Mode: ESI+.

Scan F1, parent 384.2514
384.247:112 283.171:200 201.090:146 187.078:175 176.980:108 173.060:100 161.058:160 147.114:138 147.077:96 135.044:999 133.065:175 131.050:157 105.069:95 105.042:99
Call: Composition C24H34NO3+; not identified further. Class: Benzodioxoles. Confidence 0.97. Retention time: 10.9 min.
Peak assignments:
  105.069 = C8H9+
  131.050 = C9H7O+
  133.065 = C9H9O+
  135.044 = C8H7O2+
  173.060 = C11H9O2+
  201.090 = C13H13O2+

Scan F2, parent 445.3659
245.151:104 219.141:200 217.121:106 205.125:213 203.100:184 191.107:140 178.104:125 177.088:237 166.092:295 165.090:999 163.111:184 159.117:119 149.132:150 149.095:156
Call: Composition C29H49O3+; not identified further. Class: Prenol lipids. Confidence 0.93. Retention time: 12.1 min.
Peak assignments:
  149.095 = C10H13O+
  149.132 = C11H17+
  159.117 = C12H15+
  163.111 = C11H15O+
  165.090 = C10H13O2+
  191.107 = C12H15O2+
  217.121 = C14H17O2+
  245.151 = C16H21O2+

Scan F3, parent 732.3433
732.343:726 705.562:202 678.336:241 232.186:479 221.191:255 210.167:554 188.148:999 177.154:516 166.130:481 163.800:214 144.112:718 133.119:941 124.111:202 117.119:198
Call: C37H44F2N9O5+ fits the precursor and fragments; [M+H]+ of C37H43F2N9O5. Structure not assigned. Retention time: 16.3 min.
Peak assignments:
  124.111 = C8H14N+
  144.112 = C6H14N3O+
  221.191 = C12H26FO2+
  678.336 = C36H44F2N6O5+•
  732.343 = C37H44F2N9O5+ (precursor)

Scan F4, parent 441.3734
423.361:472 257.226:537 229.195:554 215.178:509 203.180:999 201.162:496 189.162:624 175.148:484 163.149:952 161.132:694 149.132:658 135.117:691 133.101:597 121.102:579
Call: C30H48O2, seen as [M+H]+. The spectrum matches Soyaspongenol C, CC1(C)C=CC2(C)CCC3(C)C(=CCC4C5(C)CCC(O)C(C)(CO)C5CCC43C)C2C1 (MSI level 2). (Lipids and lipid-like molecules > Prenol lipids). Retention time: 10.4 min.
Peak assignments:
  133.101 = C10H13+
  135.117 = C10H15+
  149.132 = C11H17+
  161.132 = C12H17+
  163.149 = C12H19+
  175.148 = C13H19+
  189.162 = C14H21+
  201.162 = C15H21+
  203.180 = C15H23+
  215.178 = C16H23+
  229.195 = C17H25+
  257.226 = C19H29+
  423.361 = C30H47O+ (H2O lost)

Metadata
Species: Homo sapiens
Acquired on: maXis
Preparation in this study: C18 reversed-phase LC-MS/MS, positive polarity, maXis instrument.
Clinical group: inflammatory bowel disease
Material: stool
Method: C18 LC-MS/MS, positive mode, maXis
Dataset: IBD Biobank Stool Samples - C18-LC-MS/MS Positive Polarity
